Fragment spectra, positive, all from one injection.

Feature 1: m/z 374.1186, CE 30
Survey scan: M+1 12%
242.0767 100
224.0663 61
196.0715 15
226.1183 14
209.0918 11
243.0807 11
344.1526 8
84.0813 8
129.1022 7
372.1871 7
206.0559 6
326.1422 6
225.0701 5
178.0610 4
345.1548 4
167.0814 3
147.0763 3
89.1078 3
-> C14H20N3O9+; most likely C14H19N3O9 as [M+H]+. No structure assigned. Observed at 648 s.
Peak formulas, by exact mass: 84.0813: C5H10N+ | 129.1022: C6H13N2O+ | 196.0715: C8H10N3O3+ | 206.0559: C9H8N3O3+ | 209.0918: C10H13N2O3+ | 224.0663: C9H10N3O4+ | 226.1183: C10H16N3O3+ | 242.0767: C9H12N3O5+

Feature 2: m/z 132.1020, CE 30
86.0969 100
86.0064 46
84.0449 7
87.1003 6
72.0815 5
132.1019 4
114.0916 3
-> C6H14NO2+; most likely C6H13NO2 as [M+H]+. No structure assigned. Observed at 653 s.
Peak formulas, by exact mass: 72.0815: C4H10N+ loss of C2H4O2 | 84.0449: C4H6NO+ loss of C2H8O | 86.0969: C5H12N+ loss of CH2O2 | 132.1019: C6H14NO2+ precursor
Possible structures for C6H13NO2 [M+H]+ (probability): Leucine, CC(C)CC(N)C(=O)O: 17% | Isoleucine, CCC(C)C(N)C(=O)O: 4% | none of these: 79%

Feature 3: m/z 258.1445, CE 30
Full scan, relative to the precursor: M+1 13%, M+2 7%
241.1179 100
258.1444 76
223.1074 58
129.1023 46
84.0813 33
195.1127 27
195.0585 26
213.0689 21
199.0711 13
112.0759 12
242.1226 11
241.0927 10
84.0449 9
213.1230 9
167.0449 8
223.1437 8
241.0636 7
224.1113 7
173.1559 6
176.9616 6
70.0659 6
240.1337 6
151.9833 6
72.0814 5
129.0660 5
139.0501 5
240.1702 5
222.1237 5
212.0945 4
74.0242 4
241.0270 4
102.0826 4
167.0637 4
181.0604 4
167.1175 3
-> Best ion formula, uncertain: C11H20N3O4+. This ion alone may not settle the call. Observed at 649 s.
Peak formulas, by exact mass: 70.0659: C4H8N+ | 72.0814: C4H10N+ | 74.0242: C2H4NO2+ | 84.0449: C4H6NO+ | 84.0813: C5H10N+ | 112.0759: C6H10NO+ | 129.0660: C5H9N2O2+ | 129.1023: C6H13N2O+ | 139.0501: C6H7N2O2+ | 195.1127: C10H15N2O2+ loss of CH5NO2 | 199.0711: C8H11N2O4+ loss of C3H9N | 213.1230: C10H17N2O3+ loss of CH3NO | 222.1237: C11H16N3O2+ loss of 2 H2O | 223.1074: C11H15N2O3+ loss of H2O + NH3 | 240.1337: C11H18N3O3+ loss of H2O | 241.1179: C11H17N2O4+ loss of NH3 | 258.1444: C11H20N3O4+ precursor

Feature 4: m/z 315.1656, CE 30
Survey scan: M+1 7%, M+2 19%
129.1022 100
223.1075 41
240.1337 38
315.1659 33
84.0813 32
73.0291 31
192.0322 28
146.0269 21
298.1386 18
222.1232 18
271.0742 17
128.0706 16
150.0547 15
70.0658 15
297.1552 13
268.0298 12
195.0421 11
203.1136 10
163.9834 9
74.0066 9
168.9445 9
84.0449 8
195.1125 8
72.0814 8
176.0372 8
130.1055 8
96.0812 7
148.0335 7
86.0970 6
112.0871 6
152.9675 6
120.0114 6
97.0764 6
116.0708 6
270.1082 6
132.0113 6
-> Best ion formula, uncertain: C13H23N4O5+. Observed at 658 s.
Peak formulas, by exact mass: 70.0658: C4H8N+ | 72.0814: C4H10N+ | 73.0291: C3H5O2+ | 84.0449: C4H6NO+ | 84.0813: C5H10N+ | 86.0970: C5H12N+ | 96.0812: C6H10N+ | 97.0764: C5H9N2+ | 112.0871: C5H10N3+ | 116.0708: C5H10NO2+ | 128.0706: C6H10NO2+ | 129.1022: C6H13N2O+ | 150.0547: C8H8NO2+ | 195.1125: C10H15N2O2+ | 203.1136: C7H15N4O3+ | 222.1232: C11H16N3O2+ loss of C2H7NO3 | 223.1075: C11H15N2O3+ loss of C2H8N2O2 | 240.1337: C11H18N3O3+ loss of C2H5NO2 | 270.1082: C11H16N3O5+ loss of C2H7N | 297.1552: C13H21N4O4+ loss of H2O | 298.1386: C13H20N3O5+ loss of NH3 | 315.1659: C13H23N4O5+ precursor

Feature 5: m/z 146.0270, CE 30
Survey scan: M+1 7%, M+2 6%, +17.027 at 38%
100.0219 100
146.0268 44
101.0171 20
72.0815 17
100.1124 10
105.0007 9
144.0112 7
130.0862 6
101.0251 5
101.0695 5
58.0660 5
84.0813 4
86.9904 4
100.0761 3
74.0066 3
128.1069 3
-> Ion formula C5H8NO2S+; adduct and structure open. Observed at 646 s.
Peak formulas, by exact mass: 58.0660: C3H8N+ loss of C2O2S | 86.9904: C3H3OS+ loss of C2H5NO | 100.0219: C4H6NS+ loss of CH2O2 | 105.0007: C3H5O2S+ loss of C2H3N | 146.0268: C5H8NO2S+ precursor
Possible structures (probability): 2-methylidene-1,3-thiazolidine-4-carboxylic acid, C=C1NC(C(=O)O)CS1 as [M+H]+: 30% | N-acetyl-l-cysteine, CC(=O)NC(CS)C(=O)O as [M+H-H2O]+: 5% | 3,4-dihydro-2H-1,4-thiazine-3-carboxylic acid, O=C(O)C1CSC=CN1 as [M+H]+ (in silico): 3% | none of these: 62%

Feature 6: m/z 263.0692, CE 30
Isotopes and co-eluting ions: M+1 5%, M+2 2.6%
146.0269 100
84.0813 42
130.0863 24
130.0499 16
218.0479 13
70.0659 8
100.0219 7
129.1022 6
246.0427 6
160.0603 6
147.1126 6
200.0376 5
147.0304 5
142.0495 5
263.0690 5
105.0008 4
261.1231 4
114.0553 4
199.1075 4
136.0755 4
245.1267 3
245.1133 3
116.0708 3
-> Best ion formula, uncertain: C9H15N2O5S+. Observed at 651 s.
Peak formulas, by exact mass: 70.0659: C4H8N+ | 84.0813: C5H10N+ | 100.0219: C4H6NS+ | 105.0008: C3H5O2S+ | 129.1022: C6H13N2O+ | 130.0499: C5H8NO3+ | 130.0863: C6H12NO2+ | 142.0495: C6H8NO3+ | 146.0269: C5H8NO2S+ | 147.1126: C6H15N2O2+ | 160.0603: C6H10NO4+ | 200.0376: C8H10NO3S+ loss of CH5NO2 | 218.0479: C8H12NO4S+ loss of CH3NO | 246.0427: C9H12NO5S+ loss of NH3 | 263.0690: C9H15N2O5S+ precursor

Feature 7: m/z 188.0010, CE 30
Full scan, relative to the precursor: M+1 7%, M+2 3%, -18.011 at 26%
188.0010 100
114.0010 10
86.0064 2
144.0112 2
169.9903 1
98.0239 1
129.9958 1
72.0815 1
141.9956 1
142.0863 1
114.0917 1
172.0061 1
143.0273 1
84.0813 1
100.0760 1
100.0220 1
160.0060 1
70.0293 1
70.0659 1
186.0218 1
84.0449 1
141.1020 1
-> Best ion formula, uncertain: C6H6NO4S+. Observed at 640 s.
Peak formulas, by exact mass: 70.0293: C3H4NO+ | 84.0449: C4H6NO+ | 86.0064: C3H4NS+ | 98.0239: C4H4NO2+ loss of C2H2O2S | 100.0220: C4H6NS+ loss of C2O4 | 114.0010: C4H4NOS+ loss of C2H2O3 | 129.9958: C4H4NO2S+ loss of C2H2O2 | 141.9956: C5H4NO2S+ loss of CH2O2 | 144.0112: C5H6NO2S+ loss of CO2 | 160.0060: C5H6NO3S+ loss of CO | 169.9903: C6H4NO3S+ loss of H2O | 188.0010: C6H6NO4S+ precursor

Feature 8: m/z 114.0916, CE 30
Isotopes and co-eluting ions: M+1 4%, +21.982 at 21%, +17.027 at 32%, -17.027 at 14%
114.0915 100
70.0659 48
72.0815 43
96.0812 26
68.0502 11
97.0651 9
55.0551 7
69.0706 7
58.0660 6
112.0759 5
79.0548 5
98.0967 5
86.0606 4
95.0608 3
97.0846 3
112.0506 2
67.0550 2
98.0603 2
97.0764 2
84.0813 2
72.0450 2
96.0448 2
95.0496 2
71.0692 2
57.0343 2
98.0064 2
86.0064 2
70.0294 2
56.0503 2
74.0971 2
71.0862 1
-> Ion formula C6H12NO+; adduct and structure open. Observed at 658 s.
Peak formulas, by exact mass: 55.0551: C4H7+ loss of C2H5NO | 58.0660: C3H8N+ loss of C3H4O | 67.0550: C5H7+ loss of CH5NO | 68.0502: C4H6N+ loss of C2H6O | 69.0706: C5H9+ loss of CH3NO | 70.0659: C4H8N+ loss of C2H4O | 72.0450: C3H6NO+ loss of C3H6 | 72.0815: C4H10N+ loss of C2H2O | 79.0548: C6H7+ loss of H2O + NH3 | 84.0813: C5H10N+ loss of CH2O | 86.0606: C4H8NO+ loss of C2H4 | 96.0812: C6H10N+ loss of H2O | 97.0651: C6H9O+ loss of NH3 | 98.0603: C5H8NO+ loss of CH4 | 114.0915: C6H12NO+ precursor

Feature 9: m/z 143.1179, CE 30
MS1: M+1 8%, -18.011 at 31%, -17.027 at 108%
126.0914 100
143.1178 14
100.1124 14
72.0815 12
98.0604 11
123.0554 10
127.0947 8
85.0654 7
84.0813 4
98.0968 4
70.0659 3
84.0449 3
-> C7H15N2O+; most likely C7H14N2O as [M+H]+. No structure assigned. Observed at 652 s.
Peak formulas, by exact mass: 72.0815: C4H10N+ loss of C3H5NO | 84.0813: C5H10N+ loss of C2H5NO | 85.0654: C5H9O+ loss of C2H6N2 | 98.0604: C5H8NO+ loss of C2H7N | 98.0968: C6H12N+ loss of CH3NO | 100.1124: C6H14N+ loss of HNCO | 126.0914: C7H12NO+ loss of NH3 | 143.1178: C7H15N2O+ precursor

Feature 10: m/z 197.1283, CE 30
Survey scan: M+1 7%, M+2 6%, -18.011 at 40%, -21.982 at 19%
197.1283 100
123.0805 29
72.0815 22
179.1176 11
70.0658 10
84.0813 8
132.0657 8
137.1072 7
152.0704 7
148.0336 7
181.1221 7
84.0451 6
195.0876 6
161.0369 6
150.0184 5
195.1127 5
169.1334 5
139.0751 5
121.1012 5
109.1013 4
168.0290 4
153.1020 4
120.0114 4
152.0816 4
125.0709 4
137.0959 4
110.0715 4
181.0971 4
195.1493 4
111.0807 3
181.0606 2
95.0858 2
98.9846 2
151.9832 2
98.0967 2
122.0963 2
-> Best ion formula, uncertain: C10H17N2O2+. Observed at 653 s.
Peak formulas, by exact mass: 70.0658: C4H8N+ | 72.0815: C4H10N+ | 84.0451: C4H6NO+ | 84.0813: C5H10N+ | 95.0858: C7H11+ | 98.0967: C6H12N+ loss of C4H5NO2 | 109.1013: C8H13+ loss of C2H4N2O2 | 111.0807: C7H11O+ loss of C3H6N2O | 121.1012: C9H13+ loss of CH4N2O2 | 122.0963: C8H12N+ loss of C2H5NO2 | 123.0805: C8H11O+ loss of C2H6N2O | 125.0709: C6H9N2O+ loss of C4H8O | 137.0959: C9H13O+ loss of CH4N2O | 137.1072: C8H13N2+ loss of C2H4O2 | 139.0751: C8H11O2+ loss of C2H6N2 | 152.0704: C8H10NO2+ loss of C2H7N | 153.1020: C8H13N2O+ loss of C2H4O | 169.1334: C9H17N2O+ loss of CO | 179.1176: C10H15N2O+ loss of H2O | 181.0971: C9H13N2O2+ loss of CH4 | 197.1283: C10H17N2O2+ precursor

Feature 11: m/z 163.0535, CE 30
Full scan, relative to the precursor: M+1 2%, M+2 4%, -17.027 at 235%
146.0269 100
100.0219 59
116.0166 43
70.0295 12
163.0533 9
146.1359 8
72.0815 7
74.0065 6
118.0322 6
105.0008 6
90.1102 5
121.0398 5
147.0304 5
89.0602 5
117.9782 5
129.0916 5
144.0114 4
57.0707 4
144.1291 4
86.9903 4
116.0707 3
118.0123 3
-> Ion formula C5H11N2O2S+; adduct and structure open. Likely class: Carboxylic acids and derivatives. Observed at 651 s.
Peak formulas, by exact mass: 70.0295: C3H4NO+ loss of C2H7NOS | 72.0815: C4H10N+ loss of CHNO2S | 74.0065: C2H4NS+ loss of C3H7NO2 | 89.0602: C4H9O2+ loss of CH2N2S | 100.0219: C4H6NS+ loss of CH5NO2 | 105.0008: C3H5O2S+ loss of C2H6N2 | 116.0166: C4H6NOS+ loss of CH5NO | 118.0322: C4H8NOS+ loss of CH3NO | 146.0269: C5H8NO2S+ loss of NH3 | 163.0533: C5H11N2O2S+ precursor
Possible structures for C5H10N2O2S [M+H]+ (probability): 2-amino-3-(2-iminoethylsulfanyl)propanoic acid, N=CCSCC(N)C(=O)O: 18% | NCC1NC(C(=O)O)CS1 (in silico): 12% | none of these: 70%

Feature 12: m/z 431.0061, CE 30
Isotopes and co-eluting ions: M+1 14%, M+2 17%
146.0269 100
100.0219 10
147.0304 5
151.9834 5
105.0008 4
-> No confident match or formula. Observed at 656 s.

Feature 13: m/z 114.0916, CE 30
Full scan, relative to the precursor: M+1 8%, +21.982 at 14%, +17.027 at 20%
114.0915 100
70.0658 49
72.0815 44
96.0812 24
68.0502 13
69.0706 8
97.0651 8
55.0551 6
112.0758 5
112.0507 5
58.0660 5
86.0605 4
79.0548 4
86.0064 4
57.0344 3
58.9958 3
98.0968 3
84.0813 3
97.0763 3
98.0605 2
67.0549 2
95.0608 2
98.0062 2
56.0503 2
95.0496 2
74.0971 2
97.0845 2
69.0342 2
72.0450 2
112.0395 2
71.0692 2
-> C6H12NO+; most likely C6H11NO as [M+H]+. No structure assigned. Observed at 647 s.
Peak formulas, by exact mass: 55.0551: C4H7+ loss of C2H5NO | 56.0503: C3H6N+ loss of C3H6O | 57.0344: C3H5O+ loss of C3H7N | 58.0660: C3H8N+ loss of C3H4O | 67.0549: C5H7+ loss of CH5NO | 68.0502: C4H6N+ loss of C2H6O | 69.0706: C5H9+ loss of CH3NO | 70.0658: C4H8N+ loss of C2H4O | 72.0815: C4H10N+ loss of C2H2O | 79.0548: C6H7+ loss of H2O + NH3 | 84.0813: C5H10N+ loss of CH2O | 86.0605: C4H8NO+ loss of C2H4 | 96.0812: C6H10N+ loss of H2O | 97.0651: C6H9O+ loss of NH3 | 98.0605: C5H8NO+ loss of CH4 | 114.0915: C6H12NO+ precursor

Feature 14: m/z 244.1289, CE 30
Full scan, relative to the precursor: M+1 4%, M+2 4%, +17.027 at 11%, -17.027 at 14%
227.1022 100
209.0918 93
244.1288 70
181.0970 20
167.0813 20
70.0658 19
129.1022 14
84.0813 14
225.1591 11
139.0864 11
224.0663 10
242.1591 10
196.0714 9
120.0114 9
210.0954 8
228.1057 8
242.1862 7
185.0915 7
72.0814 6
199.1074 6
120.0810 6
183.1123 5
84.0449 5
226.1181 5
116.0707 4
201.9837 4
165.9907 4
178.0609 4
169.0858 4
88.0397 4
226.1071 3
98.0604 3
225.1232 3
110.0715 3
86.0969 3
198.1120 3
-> Ion formula C10H18N3O4+; adduct and structure open. Observed at 658 s.
Peak formulas, by exact mass: 70.0658: C4H8N+ | 72.0814: C4H10N+ | 84.0449: C4H6NO+ | 84.0813: C5H10N+ | 116.0707: C5H10NO2+ | 120.0810: C8H10N+ | 129.1022: C6H13N2O+ | 139.0864: C7H11N2O+ | 167.0813: C8H11N2O2+ loss of C2H7NO2 | 181.0970: C9H13N2O2+ loss of CH5NO2 | 183.1123: C9H15N2O2+ loss of CH3NO2 | 185.0915: C8H13N2O3+ loss of C2H5NO | 196.0714: C8H10N3O3+ loss of C2H8O | 199.1074: C9H15N2O3+ loss of CH3NO | 209.0918: C10H13N2O3+ loss of H2O + NH3 | 226.1181: C10H16N3O3+ loss of H2O | 227.1022: C10H15N2O4+ loss of NH3 | 244.1288: C10H18N3O4+ precursor

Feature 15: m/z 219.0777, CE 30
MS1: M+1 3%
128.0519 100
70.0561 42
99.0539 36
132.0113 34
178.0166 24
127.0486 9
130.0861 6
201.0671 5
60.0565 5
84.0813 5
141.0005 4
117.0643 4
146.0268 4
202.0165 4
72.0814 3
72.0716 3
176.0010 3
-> Unknown. Observed at 648 s.

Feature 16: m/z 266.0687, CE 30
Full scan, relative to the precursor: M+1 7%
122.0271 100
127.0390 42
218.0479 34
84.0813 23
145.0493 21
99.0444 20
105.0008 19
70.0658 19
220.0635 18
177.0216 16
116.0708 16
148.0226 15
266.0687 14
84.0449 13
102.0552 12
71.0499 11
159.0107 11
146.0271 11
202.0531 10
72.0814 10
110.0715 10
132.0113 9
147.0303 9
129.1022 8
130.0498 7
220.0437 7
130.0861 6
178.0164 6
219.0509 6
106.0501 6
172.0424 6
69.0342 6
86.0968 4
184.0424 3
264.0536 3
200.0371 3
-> C9H16NO6S+; most likely C9H15NO6S as [M+H]+. No structure assigned. Observed at 642 s.
Peak formulas, by exact mass: 69.0342: C4H5O+ | 70.0658: C4H8N+ | 71.0499: C4H7O+ | 72.0814: C4H10N+ | 84.0449: C4H6NO+ | 84.0813: C5H10N+ | 99.0444: C5H7O2+ | 102.0552: C4H8NO2+ | 105.0008: C3H5O2S+ | 106.0501: C3H8NO3+ | 116.0708: C5H10NO2+ | 122.0271: C3H8NO2S+ | 127.0390: C6H7O3+ | 130.0498: C5H8NO3+ | 130.0861: C6H12NO2+ | 132.0113: C4H6NO2S+ | 145.0493: C6H9O4+ | 146.0271: C5H8NO2S+ | 148.0226: C8H6NS+ | 159.0107: C6H7O3S+ | 172.0424: C7H10NO2S+ loss of C2H6O4 | 177.0216: C6H9O4S+ loss of C3H7NO2 | 178.0164: C5H8NO4S+ loss of C4H8O2 | 202.0531: C8H12NO3S+ loss of CH2O2 + H2O | 218.0479: C8H12NO4S+ loss of CH4O2 | 220.0635: C8H14NO4S+ loss of CH2O2 | 266.0687: C9H16NO6S+ precursor

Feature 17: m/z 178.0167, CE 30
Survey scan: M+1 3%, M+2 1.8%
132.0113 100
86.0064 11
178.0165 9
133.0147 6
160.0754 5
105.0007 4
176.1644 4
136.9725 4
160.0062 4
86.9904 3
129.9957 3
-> Ion formula C5H8NO4S+; adduct and structure open. Observed at 656 s.
Peak formulas, by exact mass: 86.0064: C3H4NS+ loss of C2H4O4 | 105.0007: C3H5O2S+ loss of C2H3NO2 | 132.0113: C4H6NO2S+ loss of CH2O2 | 178.0165: C5H8NO4S+ precursor

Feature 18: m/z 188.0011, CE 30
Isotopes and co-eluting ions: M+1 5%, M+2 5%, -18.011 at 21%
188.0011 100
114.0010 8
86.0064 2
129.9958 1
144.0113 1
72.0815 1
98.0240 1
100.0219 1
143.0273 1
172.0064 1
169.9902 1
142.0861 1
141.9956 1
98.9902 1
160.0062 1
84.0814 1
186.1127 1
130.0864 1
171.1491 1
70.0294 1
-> Best ion formula, uncertain: C6H6NO4S+. Observed at 652 s.
Peak formulas, by exact mass: 70.0294: C3H4NO+ | 86.0064: C3H4NS+ | 98.0240: C4H4NO2+ loss of C2H2O2S | 98.9902: C4H3OS+ loss of C2H3NO3 | 100.0219: C4H6NS+ loss of C2O4 | 114.0010: C4H4NOS+ loss of C2H2O3 | 129.9958: C4H4NO2S+ loss of C2H2O2 | 141.9956: C5H4NO2S+ loss of CH2O2 | 144.0113: C5H6NO2S+ loss of CO2 | 160.0062: C5H6NO3S+ loss of CO | 169.9902: C6H4NO3S+ loss of H2O | 188.0011: C6H6NO4S+ precursor

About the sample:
Organism: Mus musculus gut microbiota
Acquired on: Thermo Q Exactive Orbitrap
Study design: Fecal microbiota from mice were cultured anaerobically with 13C-labelled inulin or 13C-cellulose to trace fiber-derived metabolites. The design pairs each mouse sample across the two fibers, and the culture medium was analysed by stable isotope-resolved metabolomics.
Time: 24 h
Dose: 4 g/L
Material: culture medium of fecal microbiota
Treatment: 13C-cellulose
Method: HILIC positive mode
Data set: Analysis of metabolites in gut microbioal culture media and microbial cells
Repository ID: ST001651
